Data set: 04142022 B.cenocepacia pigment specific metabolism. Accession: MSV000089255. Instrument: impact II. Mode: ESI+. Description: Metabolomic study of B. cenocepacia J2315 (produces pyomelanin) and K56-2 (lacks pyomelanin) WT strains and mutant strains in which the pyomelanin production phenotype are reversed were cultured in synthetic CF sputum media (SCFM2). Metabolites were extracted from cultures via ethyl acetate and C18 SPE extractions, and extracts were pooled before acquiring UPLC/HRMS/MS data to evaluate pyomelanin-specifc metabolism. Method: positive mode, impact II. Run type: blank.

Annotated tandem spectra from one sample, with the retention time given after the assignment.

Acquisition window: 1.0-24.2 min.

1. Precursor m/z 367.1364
367.1363 (100, C16H24NaO8+ (precursor)), 281.0997 (15, C12H18NaO6+ (C4H6O2 lost)), 195.0629 (10, C8H12NaO4+ (C8H12O4 lost)), 365.1945 (7), 282.1033 (2), 182.0489 (2)
Call: The ion is C16H24NaO8+. Observed at 8.3 min.

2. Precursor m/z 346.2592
268.2273 (100, C16H30NO2+ (C2H6O3 lost)), 328.2474 (56, C18H34NO4+ (H2O lost)), 269.2305 (17), 134.0806 (13, C5H12NO3+), 329.2505 (10), 310.2388 (7), 74.0599 (7, C3H8NO+), 116.0706 (6, C5H10NO2+), 95.0859 (5, C7H11+)
Call: Ion C18H36NO5+, likely [M+H]+ of C18H35NO5; structure open. Observed at 7.6 min.

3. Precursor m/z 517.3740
241.1796 (100, C14H25O3+), 259.1899 (58, C14H27O4+), 163.1479 (50, C12H19+), 181.1586 (46, C12H21O+), 223.1687 (16, C14H23O2+), 242.1832 (15), 121.1009 (8, C9H13+), 260.1934 (7), 129.0546 (7, C6H9O3+), 205.1581 (7, C14H21O+), 95.0857 (6, C7H11+), 81.0694 (6, C6H9+), 164.1514 (6), 182.1619 (5), 187.1483 (5, C14H19+), 123.1167 (4), 161.1329 (3), 109.1011 (3)
Call: The ion is C28H53O8+. Observed at 7.3 min.

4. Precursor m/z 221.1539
105.0696 (100, C8H9+ (C6H12O2 lost)), 91.0539 (48, C7H7+ (C7H14O2 lost)), 161.1324 (46, C12H17+ (C2H4O2 lost)), 119.0851 (39, C9H11+ (C5H10O2 lost)), 221.1524 (30, C14H21O2+ (precursor)), 79.0536 (22, C6H7+ (C8H14O2 lost)), 203.1416 (18), 151.0757 (17, C9H11O2+ (C5H10 lost)), 109.0653 (13, C7H9O+ (C7H12O lost)), 175.1480 (12, C13H19+ (CH2O2 lost)), 165.0905 (11, C10H13O2+ (C4H8 lost)), 147.0801 (11, C10H11O+ (C4H10O lost)), 133.1010 (10, C10H13+ (C4H8O2 lost)), 81.0692 (10, C6H9+ (C8H12O2 lost)), 162.1351 (9), 93.0698 (9, C7H9+ (C7H12O2 lost)), 107.0858 (7, C8H11+ (C6H10O2 lost)), 106.0731 (7)
Call: The ion is C14H21O2+. Observed at 9.0 min.

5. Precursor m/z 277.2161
277.2161 (100, C18H29O2+ (precursor)), 93.0698 (48, C7H9+ (C11H20O2 lost)), 135.1164 (46, C10H15+ (C8H14O2 lost)), 81.0697 (28, C6H9+ (C12H20O2 lost)), 107.0852 (27, C8H11+ (C10H18O2 lost)), 79.0537 (25, C6H7+ (C12H22O2 lost)), 95.0855 (21, C7H11+ (C11H18O2 lost)), 91.0541 (19, C7H7+ (C11H22O2 lost)), 121.1012 (17, C9H13+ (C9H16O2 lost)), 105.0695 (12, C8H9+ (C10H20O2 lost)), 259.1214 (12), 133.1006 (10, C10H13+ (C8H16O2 lost)), 171.0920 (9), 109.1012 (8, C8H13+ (C10H16O2 lost)), 199.0864 (8), 149.1332 (8, C11H17+ (C7H12O2 lost)), 144.0801 (8), 119.0851 (7, C9H11+ (C9H18O2 lost))
Call: The ion is C18H29O2+. Observed at 8.5 min.

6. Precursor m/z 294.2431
277.2168 (100, C18H29O2+ (NH3 lost)), 209.0785 (63), 107.0854 (45, C8H11+ (C10H21NO2 lost)), 81.0697 (32, C6H9+), 93.0695 (29, C7H9+), 95.0856 (27, C7H11+ (C11H21NO2 lost)), 294.2424 (26, C18H32NO2+ (precursor)), 109.1015 (25, C8H13+ (C10H19NO2 lost)), 259.2069 (22), 135.1163 (22, C10H15+ (C8H17NO2 lost)), 170.1197 (22), 121.1014 (22, C9H13+ (C9H19NO2 lost)), 79.0533 (21, C6H7+), 105.0697 (19, C8H9+ (C10H23NO2 lost)), 91.0544 (18, C7H7+), 119.0850 (16, C9H11+ (C9H21NO2 lost)), 133.1020 (15), 276.2325 (15, C18H30NO+ (H2O lost))
Call: The ion is C18H32NO2+. Observed at 8.0 min.

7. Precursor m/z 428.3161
428.3150 (100, C27H42NO3+ (precursor)), 91.0540 (60, C7H7+), 72.0803 (26, C4H10N+), 336.2534 (25, C20H34NO3+ (C7H8 lost)), 116.1073 (9, C6H14NO+), 119.0858 (5, C9H11+)
Call: The ion is C27H42NO3+. Observed at 8.9 min.

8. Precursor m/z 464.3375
428.3145 (100, C27H42NO3+ (2 H2O lost)), 446.3255 (37, C27H44NO4+ (H2O lost)), 90.0546 (29, C3H8NO2+), 429.3191 (28), 339.2677 (19, C24H35O+ (C3H11NO4 lost)), 161.1320 (17, C12H17+), 147.1166 (13, C11H15+), 159.1177 (11), 321.2586 (11), 201.1640 (11, C15H21+), 447.3278 (10), 119.0856 (9, C9H11+), 177.1275 (9, C12H17O+), 109.1005 (9, C8H13+), 81.0694 (9, C6H9+), 172.0966 (9, C8H14NO3+), 107.0856 (8, C8H11+), 133.1012 (8, C10H13+)
Call: Ion C27H46NO5+, likely [M+H]+ of C27H45NO5; structure open. Observed at 8.6 min.

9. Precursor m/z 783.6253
356.2951 (100, C24H38NO+), 783.6222 (52, C48H83N2O6+ (precursor)), 374.3047 (45, C24H40NO2+), 339.2684 (42, C24H35O+), 357.2977 (23), 321.2571 (16, C24H33+), 201.1638 (13, C15H21+), 375.3075 (12), 161.1317 (11, C12H17+), 175.1480 (11, C13H19+), 100.0754 (10, C5H10NO+), 340.2715 (10), 149.1326 (6, C11H17+), 135.1169 (6, C10H15+), 215.1803 (5), 194.1541 (5, C12H20NO+), 180.1377 (5, C11H18NO+), 765.6094 (5)
Call: The ion is C48H83N2O6+. Observed at 8.4 min.

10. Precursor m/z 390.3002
372.2898 (100, C24H38NO2+ (H2O lost)), 159.1169 (45, C12H15+), 390.2999 (41, C24H40NO3+ (precursor)), 354.2790 (38, C24H36NO+ (2 H2O lost)), 373.2935 (28), 337.2525 (26, C24H33O+ (2 H2O + NH3 lost)), 355.2665 (22), 199.1482 (19, C15H19+ (C9H21NO3 lost)), 161.1322 (19, C12H17+), 133.1007 (18, C10H13+), 177.1272 (18, C12H17O+), 173.1324 (17, C13H17+), 105.0699 (16, C8H9+), 100.0752 (15, C5H10NO+), 145.1010 (15, C11H13+), 147.1167 (14, C11H15+), 107.0851 (12, C8H11+), 213.1636 (11, C16H21+ (C8H19NO3 lost))
Call: The ion is C24H40NO3+. Observed at 8.5 min.

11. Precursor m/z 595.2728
309.1307 (100, C14H22NaO6+), 310.1345 (14), 307.1873 (12, C16H28NaO4+), 209.0783 (8, C9H14NaO4+), 223.0946 (4, C10H16NaO4+)
Call: The ion is C28H44NaO12+. Observed at 8.6 min.

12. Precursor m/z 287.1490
83.0488 (100, C5H7O+), 101.0594 (51, C5H9O2+ (C9H14O4 lost)), 249.1855 (12), 189.1635 (11), 69.0331 (11, C4H5O+), 169.0860 (10, C9H13O3+ (C5H10O3 lost)), 95.0851 (9, C7H11+ (C7H12O6 lost)), 183.1019 (8, C10H15O3+ (C4H8O3 lost)), 105.0703 (7, C8H9+ (C6H14O6 lost)), 129.0555 (7), 119.0853 (7, C9H11+ (C5H12O6 lost)), 109.1002 (7, C8H13+ (C6H10O6 lost)), 123.1167 (6, C9H15+ (C5H8O6 lost)), 107.0850 (6, C8H11+ (C6H12O6 lost)), 91.0538 (6, C7H7+ (C7H16O6 lost)), 97.0648 (6, C6H9O+ (C8H14O5 lost)), 133.1015 (6, C10H13+ (C4H10O6 lost)), 81.0696 (5, C6H9+)
Call: The ion is C14H23O6+. Observed at 8.6 min.

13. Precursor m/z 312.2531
295.2267 (100, C18H31O3+ (NH3 lost)), 277.2157 (55, C18H29O2+ (H2O + NH3 lost)), 141.1275 (42, C9H17O+ (C9H17NO2 lost)), 294.2428 (39, C18H32NO2+ (H2O lost)), 81.0694 (36, C6H9+), 275.2008 (32), 170.1176 (32, C9H16NO2+ (C9H18O lost)), 93.0694 (29, C7H9+), 99.0802 (27, C6H11O+), 107.0855 (24, C8H11+), 296.2296 (21), 79.0545 (18, C6H7+), 293.2109 (18), 95.0852 (17, C7H11+), 169.1219 (15, C10H17O2+ (C8H17NO lost)), 121.1007 (14, C9H13+ (C9H21NO3 lost)), 109.1013 (14, C8H13+), 91.0539 (13, C7H7+)
Call: The ion is C18H34NO3+. Observed at 7.7 min.

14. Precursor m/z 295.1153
295.1150 (100, C13H20NaO6+ (precursor)), 209.0784 (15, C9H14NaO4+ (C4H6O2 lost)), 277.2162 (4), 93.0699 (2, C7H9+), 81.0696 (2, C6H9+), 210.0822 (1), 95.0852 (1, C7H11+), 79.0539 (1, C6H7+), 278.2194 (1), 91.0540 (1, C7H7+), 107.0852 (1, C8H11+ (C5H9NaO6 lost)), 109.1012 (1, C8H13+ (C5H7NaO6 lost)), 119.0851 (1, C9H11+ (C4H9NaO6 lost)), 105.0700 (1, C8H9+ (C5H11NaO6 lost)), 259.2065 (1), 121.1009 (1, C9H13+ (C4H7NaO6 lost)), 125.0965 (1, C8H13O+ (C5H7NaO5 lost)), 151.1113 (1)
Call: Ion C13H20NaO6+, likely [M+Na]+ of C13H20O6; structure open. Observed at 7.9 min.

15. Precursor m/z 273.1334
83.0489 (100, C5H7O+ (C8H14O5 lost)), 101.0595 (60, C5H9O2+ (C8H12O4 lost)), 69.0332 (32, C4H5O+), 169.0859 (20, C9H13O3+ (C4H8O3 lost)), 87.0438 (10, C4H7O2+ (C9H14O4 lost)), 84.0524 (5), 187.0967 (5, C9H15O4+ (C4H6O2 lost)), 102.0631 (4)
Call: Ion C13H21O6+, likely [M+H]+ of C13H20O6; structure open. Observed at 7.9 min.
Candidates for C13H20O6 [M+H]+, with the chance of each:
15% CC1CCC(=O)OC(C)CC(=O)OC(C)CC(=O)O1 (in silico)
11% CC1CC(=O)OC(CCCC2OC(=O)CC(C)O2)O1
5% CCC1CC(=O)OC(C)CC(=O)OC(C)CC(=O)O1
4% C=C(C)C(=O)OCC(CO)(CO)COC(=O)C(=C)C
65% other

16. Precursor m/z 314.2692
296.2586 (100, C18H34NO2+ (H2O lost)), 172.1330 (71, C9H18NO2+ (C9H18O lost)), 279.2320 (66, C18H31O2+ (H2O + NH3 lost)), 142.1589 (60, C9H20N+ (C9H16O3 lost)), 95.0852 (48, C7H11+), 154.1225 (48, C9H16NO+ (C9H20O2 lost)), 93.0696 (38, C7H9+), 81.0693 (33, C6H9+), 121.1009 (28, C9H13+ (C9H23NO3 lost)), 314.2693 (27, C18H36NO3+ (precursor)), 79.0539 (24, C6H7+), 109.1008 (22, C8H13+), 107.0851 (18, C8H11+), 297.2620 (15), 280.2354 (12), 261.2209 (12, C18H29O+ (2 H2O + NH3 lost)), 91.0545 (12, C7H7+), 123.1168 (11, C9H15+ (C9H21NO3 lost))
Call: The ion is C18H36NO3+. Observed at 8.5 min.

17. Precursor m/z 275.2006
275.2002 (100, C18H27O2+ (precursor)), 105.0697 (36, C8H9+ (C10H18O2 lost)), 91.0537 (22, C7H7+ (C11H20O2 lost)), 147.1169 (22, C11H15+ (C7H12O2 lost)), 119.0852 (18, C9H11+ (C9H16O2 lost)), 95.0855 (13, C7H11+ (C11H16O2 lost)), 133.1006 (13, C10H13+ (C8H14O2 lost)), 131.0866 (11), 145.1008 (10, C11H13+ (C7H14O2 lost)), 81.0696 (10, C6H9+ (C12H18O2 lost)), 93.0694 (10, C7H9+ (C11H18O2 lost)), 107.0848 (9, C8H11+ (C10H16O2 lost)), 135.1161 (8, C10H15+ (C8H12O2 lost)), 159.1163 (7, C12H15+ (C6H12O2 lost)), 257.1918 (7), 117.0703 (6, C9H9+ (C9H18O2 lost)), 121.1011 (5, C9H13+ (C9H14O2 lost))
Call: The ion is C18H27O2+. Observed at 8.7 min.

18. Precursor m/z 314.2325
120.0652 (100, C4H10NO3+ (C13H22O lost)), 102.0547 (66, C4H8NO2+), 314.2325 (32, C17H32NO4+ (precursor)), 74.0596 (28, C3H8NO+), 95.0853 (17, C7H11+), 296.2226 (16, C17H30NO3+ (H2O lost)), 84.0438 (13, C4H6NO+), 121.1013 (10, C9H13+ (C8H19NO4 lost)), 109.1012 (8, C8H13+), 121.0677 (8), 93.0699 (8, C7H9+), 81.0696 (7, C6H9+), 277.2173 (5), 83.0851 (5, C6H11+), 135.1174 (5, C10H15+ (C7H17NO4 lost)), 79.0547 (5, C6H7+), 97.1006 (4, C7H13+), 67.0542 (4)
Call: The ion is C17H32NO4+. Observed at 7.1 min.

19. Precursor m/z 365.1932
365.1934 (100, C18H30NaO6+ (precursor)), 281.1001 (42, C12H18NaO6+ (C6H12 lost)), 195.0630 (25, C8H12NaO4+ (C10H18O2 lost)), 279.1567 (8, C14H24NaO4+ (C4H6O2 lost)), 182.0491 (7)
Call: The ion is C18H30NaO6+. Observed at 8.3 min.

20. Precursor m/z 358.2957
262.2531 (100, C18H32N+ (C2H8O4 lost)), 322.2741 (49, C20H36NO2+ (2 H2O lost)), 263.2562 (22), 97.0645 (20, C6H9O+), 304.2635 (18, C20H34NO+ (3 H2O lost)), 86.0596 (17, C4H8NO+), 323.2780 (11), 84.0809 (7, C5H10N+), 95.0855 (6, C7H11+), 96.0815 (4, C6H10N+), 85.0648 (3), 81.0702 (3), 305.2666 (3), 109.1010 (3)
Call: The ion is C20H40NO4+. Observed at 8.2 min.

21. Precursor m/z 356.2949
356.2948 (100, C24H38NO+ (precursor)), 339.2683 (27, C24H35O+ (NH3 lost)), 161.1322 (20, C12H17+ (C12H21NO lost)), 135.1166 (18, C10H15+), 133.1009 (17, C10H13+), 107.0852 (16, C8H11+), 81.0693 (16, C6H9+), 95.0854 (14, C7H11+), 147.1170 (14, C11H15+), 201.1639 (13, C15H21+ (C9H17NO lost)), 105.0694 (13, C8H9+), 93.0698 (13, C7H9+), 121.1003 (12, C9H13+), 175.1480 (12, C13H19+ (C11H19NO lost)), 100.0756 (12, C5H10NO+), 159.1169 (11, C12H15+ (C12H23NO lost)), 149.1318 (11, C11H17+), 119.0847 (10, C9H11+)
Call: The ion is C24H38NO+. Likely class: Steroids and steroid derivatives. Observed at 8.4 min.

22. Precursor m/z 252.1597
164.1067 (100, C10H14NO+ (C4H8O2 lost)), 234.1486 (74, C14H20NO2+ (H2O lost)), 206.1533 (53, C13H20NO+ (CH2O2 lost)), 138.1285 (20, C9H16N+ (C5H6O3 lost)), 235.1510 (12), 165.1110 (11), 207.1577 (11), 252.1585 (11, C14H22NO3+ (precursor)), 115.0390 (5, C5H7O3+ (C9H15N lost))
Call: Ion C14H22NO3+, likely [M+H]+ of C14H21NO3; structure open. Observed at 9.1 min.

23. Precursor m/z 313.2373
277.2158 (100, C18H29O2+ (2 H2O lost)), 107.0850 (44, C8H11+), 81.0694 (42, C6H9+), 93.0693 (39, C7H9+), 295.2263 (39, C18H31O3+ (H2O lost)), 109.1008 (31, C8H13+), 95.0851 (31, C7H11+), 79.0540 (27, C6H7+), 259.2057 (27, C18H27O+ (3 H2O lost)), 135.1168 (26, C10H15+ (C8H18O4 lost)), 121.1011 (22, C9H13+ (C9H20O4 lost)), 278.2200 (22), 119.0850 (20, C9H11+ (C9H22O4 lost)), 105.0698 (19, C8H9+), 133.1011 (17, C10H13+ (C8H20O4 lost)), 91.0535 (17, C7H7+), 97.1007 (12, C7H13+), 83.0849 (12, C6H11+)
Call: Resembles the [M+H-H2O]+ spectrum of FA 18:2;O3 (m/z 311.2217); the precursor differs by +H2. That gives C18H33O4+. Most simply two more hydrogens (a reduced form), position undetermined. Treat the relationship as a lead only. Observed at 9.1 min.

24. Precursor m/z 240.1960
180.1746 (100, C12H22N+ (C2H4O2 lost)), 222.1846 (46, C14H24NO+ (H2O lost)), 97.0647 (39, C6H9O+ (C8H17NO lost)), 96.0805 (15, C6H10N+ (C8H16O2 lost)), 181.1777 (14), 181.1594 (13, C12H21O+ (C2H5NO lost)), 95.0849 (13, C7H11+ (C7H15NO2 lost)), 240.1969 (10, C14H26NO2+ (precursor)), 109.1006 (7, C8H13+ (C6H13NO2 lost)), 221.1532 (7), 223.1878 (7), 93.0690 (7, C7H9+ (C7H17NO2 lost)), 79.0545 (7, C6H7+ (C8H19NO2 lost)), 107.0852 (6, C8H11+ (C6H15NO2 lost)), 81.0697 (6, C6H9+ (C8H17NO2 lost)), 223.1692 (6, C14H23O2+ (NH3 lost)), 91.0552 (5), 161.1331 (4, C12H17+ (C2H9NO2 lost))
Call: The ion is C14H26NO2+. Observed at 7.1 min.

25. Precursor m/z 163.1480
163.1480 (100, C12H19+ (precursor)), 121.1007 (44, C9H13+ (C3H6 lost)), 79.0538 (33, C6H7+ (C6H12 lost)), 93.0695 (28, C7H9+ (C5H10 lost)), 107.0853 (22, C8H11+ (C4H8 lost)), 95.0854 (20, C7H11+ (C5H8 lost)), 91.0539 (19, C7H7+ (C5H12 lost)), 81.0692 (17, C6H9+ (C6H10 lost)), 77.0380 (9, C6H5+ (C6H14 lost)), 105.0698 (9, C8H9+ (C4H10 lost)), 67.0535 (5, C5H7+ (C7H12 lost)), 119.0850 (4, C9H11+ (C3H8 lost)), 122.1051 (4), 161.1322 (4)
Call: The ion is C12H19+. Observed at 7.3 min.
